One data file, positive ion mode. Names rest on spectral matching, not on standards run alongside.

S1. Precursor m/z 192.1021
strong (>30%): 91.0544 [C7H7+ (C4H7NO2 lost)] 120.0811 [C8H10N+ (C3H4O2 lost)] 146.0965 [C10H12N+ (CH2O2 lost)] 168.9956 192.1036 [precursor]
medium (5-30%): 55.0545 [C4H7+ (C7H7NO2 lost)] 67.0543 [C5H7+ (C6H7NO2 lost)] 70.0652 [C4H8N+ (C7H6O2 lost)] 79.0542 [C6H7+ (C5H7NO2 lost)] 80.0494 [C5H6N+ (C6H8O2 lost)] 81.0695 [C6H9+ (C5H5NO2 lost)] 96.0445 [C5H6NO+ (C6H8O lost)] 103.0545 [C8H7+ (C3H7NO2 lost)] 105.0702 [C8H9+ (C3H5NO2 lost)] 108.0442 [C6H6NO+ (C5H8O lost)] 108.0810 [C7H10N+ (C4H4O2 lost)] 109.0527 [C6H7NO+•] 118.0651 [C8H8N+ (C3H6O2 lost)] 128.0624 136.0755 [C8H10NO+ (C3H4O lost)] 168.9471 169.0396 174.1267
ID: Ion formula C11H14NO2+; adduct and structure open. Estimated probability 0.99. Observed at 73 s. Collision energy 57.

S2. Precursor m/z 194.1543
strong (>30%): 194.1542 [precursor]
weak (<5%): 53.0388 [C4H5+ (C8H15NO lost)] 55.0181 [C3H3O+ (C9H17N lost)] 55.0546 [C4H7+ (C8H13NO lost)] 56.0496 [C3H6N+ (C9H14O lost)] 67.0544 [C5H7+ (C7H13NO lost)] 69.0699 [C5H9+ (C7H11NO lost)] 70.0653 [C4H8N+ (C8H12O lost)] 79.0544 [C6H7+ (C6H13NO lost)] 81.0700 [C6H9+ (C6H11NO lost)] 82.0651 [C5H8N+ (C7H12O lost)] 84.0445 [C4H6NO+ (C8H14 lost)] 84.0811 [C5H10N+ (C7H10O lost)] 91.0542 [C7H7+ (C5H13NO lost)] 93.0702 [C7H9+ (C5H11NO lost)] 95.0491 [C6H7O+ (C6H13N lost)] 95.0856 [C7H11+ (C5H9NO lost)] 96.0808 [C6H10N+ (C6H10O lost)] 98.0601 [C5H8NO+ (C7H12 lost)] 105.0700 [C8H9+ (C4H11NO lost)] 107.0855 [C8H11+ (C4H9NO lost)] 108.0809 [C7H10N+ (C5H10O lost)] 109.0649 [C7H9O+ (C5H11N lost)] 110.0964 [C7H12N+ (C5H8O lost)] 124.0757 [C7H10NO+ (C5H10 lost)] 138.0914 [C8H12NO+ (C4H8 lost)] 150.0917 [C9H12NO+ (C3H8 lost)] 152.1068 [C9H14NO+ (C3H6 lost)] 170.9135 176.1075 176.1441 [C12H18N+ (H2O lost)] 188.9250 192.1039
ID: C12H20NO+; most likely C12H19NO as [M+H]+. No structure assigned. Estimated probability 0.85. Observed at 74 s. Collision energy 57.
Possible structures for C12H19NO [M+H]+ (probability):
1-azatricyclo[7.3.1.05,13]tridecan-2-one, O=C1CCC2CCCC3CCCN1C32 0.15
4-methyl-9-azatricyclo[7.3.0.03,5]dodecan-8-one, CC1C2CCC(=O)N3CCCC3CC12 0.06
C=CCC1CCCC(=O)N2CCCC12 0.05
something else 0.74

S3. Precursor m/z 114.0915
strong (>30%): 114.0915 [precursor]
medium (5-30%): 69.0701 [C5H9+ (CH3NO lost)] 79.0544 [C6H7+ (H2O + NH3 lost)] 96.0810 [C6H10N+ (H2O lost)]
weak (<5%): 55.0181 [C3H3O+ (C3H9N lost)] 55.0545 [C4H7+ (C2H5NO lost)] 67.0546 [C5H7+ (CH5NO lost)] 68.0497 [C4H6N+ (C2H6O lost)] 70.0653 [C4H8N+ (C2H4O lost)] 72.0809 [C4H10N+ (C2H2O lost)] 72.9373 83.9402 86.0604 [C4H8NO+ (C2H4 lost)] 86.0969 [C5H12N+ (CO lost)] 90.9476 97.0650 [C6H9O+ (NH3 lost)]
ID: Ion formula C6H12NO+; adduct and structure open. Estimated probability 1.00. Observed at 73 s. Collision energy 57.

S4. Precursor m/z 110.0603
strong (>30%): 65.0387 [C5H5+ (CH3NO lost)] 110.0600 [precursor]
medium (5-30%): 57.9845 92.0500 [C6H6N+ (H2O lost)] 105.0029
ID: C6H8NO+; most likely C6H7NO as [M+H]+. No structure assigned. Estimated probability 0.91. Observed at 69 s. Collision energy 57.
Possible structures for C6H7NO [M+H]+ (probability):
2-aminophenol, Nc1ccccc1O 0.32
something else 0.68

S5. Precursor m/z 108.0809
strong (>30%): 108.0810 [precursor]
medium (5-30%): 67.0544 [C5H7+ (C2H3N lost)] 80.0495 [C5H6N+ (C2H4 lost)]
weak (<5%): 65.0387 [C5H5+ (C2H5N lost)] 81.0450 93.0572 [C6H7N+•] 94.9105
ID: Ion formula C7H10N+; adduct and structure open. Likely class: Pyridines and derivatives. Estimated probability 1.00. Observed at 75 s. Collision energy 57.

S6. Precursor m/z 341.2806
strong (>30%): 100.1120 [C6H14N+] 198.1854 [C12H24NO+ (C7H13NO2 lost)] 216.1962 [C12H26NO2+ (C7H11NO lost)] 341.2805 [precursor]
medium (5-30%): 51.9403 55.0546 [C4H7+] 55.9347 69.0699 [C5H9+] 83.0857 [C6H11+] 97.1010 [C7H13+] 107.0857 [C8H11+] 295.8913 318.9107 323.2705 [C19H35N2O2+ (H2O lost)]
weak (<5%): 79.0541 [C6H7+] 81.0698 [C6H9+] 95.0861 [C7H11+] 196.1709 [C12H22NO+ (C7H15NO2 lost)] 209.8899
ID: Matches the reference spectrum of CUDA (internal standard). Formula C19H36N2O3, ion [M+H]+, structure N(C(=O)NCCCCCCCCCCCC(=O)O)C1CCCCC1. Chain isomers are possible. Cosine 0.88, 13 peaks. Observed at 71 s. Collision energy 57.

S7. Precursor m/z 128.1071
strong (>30%): 55.0545 [C4H7+ (C3H7NO lost)] 55.9346 59.9305 70.0652 [C4H8N+ (C3H6O lost)] 82.0653 [C5H8N+ (C2H6O lost)] 100.0757 [C5H10NO+ (C2H4 lost)] 104.9517 128.1069 [precursor]
medium (5-30%): 80.0242 81.9838 83.9815 86.0598 [C4H8NO+ (C3H6 lost)]
ID: Ion formula C7H14NO+; adduct and structure open. Estimated probability 1.00. Observed at 74 s. Collision energy 57.

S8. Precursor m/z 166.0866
strong (>30%): 120.0809 [C8H10N+ (CH2O2 lost)]
medium (5-30%): 103.0544 [C8H7+ (CH5NO2 lost)] 166.0846 [precursor]
weak (<5%): 53.0388 [C4H5+ (C5H7NO2 lost)] 79.0544 [C6H7+ (C3H5NO2 lost)] 91.0542 [C7H7+ (C2H5NO2 lost)] 93.0703 [C7H9+ (C2H3NO2 lost)] 95.0492 [C6H7O+ (C3H5NO lost)] 107.0493 [C7H7O+ (C2H5NO lost)] 124.0869
ID: Phenylalanine, C9H11NO2, [M+H]+, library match (level 2). SMILES O=C(O)C(N)Cc1ccccc1 Stereochemistry is not determined. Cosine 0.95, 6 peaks. Observed at 73 s. Collision energy 57.

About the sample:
Organism listed for the study: Eggerthella lenta
Acquired on: Thermo Q Exactive HF hybrid Orbitrap
Sample: sample: R_2243_TP3i_3; strain: 2243; arg group: R; time: 44; chromatography: HILIC; ACQUITY UPLC BEH Amide (150 x 2.1mm,1.7um)
Dataset: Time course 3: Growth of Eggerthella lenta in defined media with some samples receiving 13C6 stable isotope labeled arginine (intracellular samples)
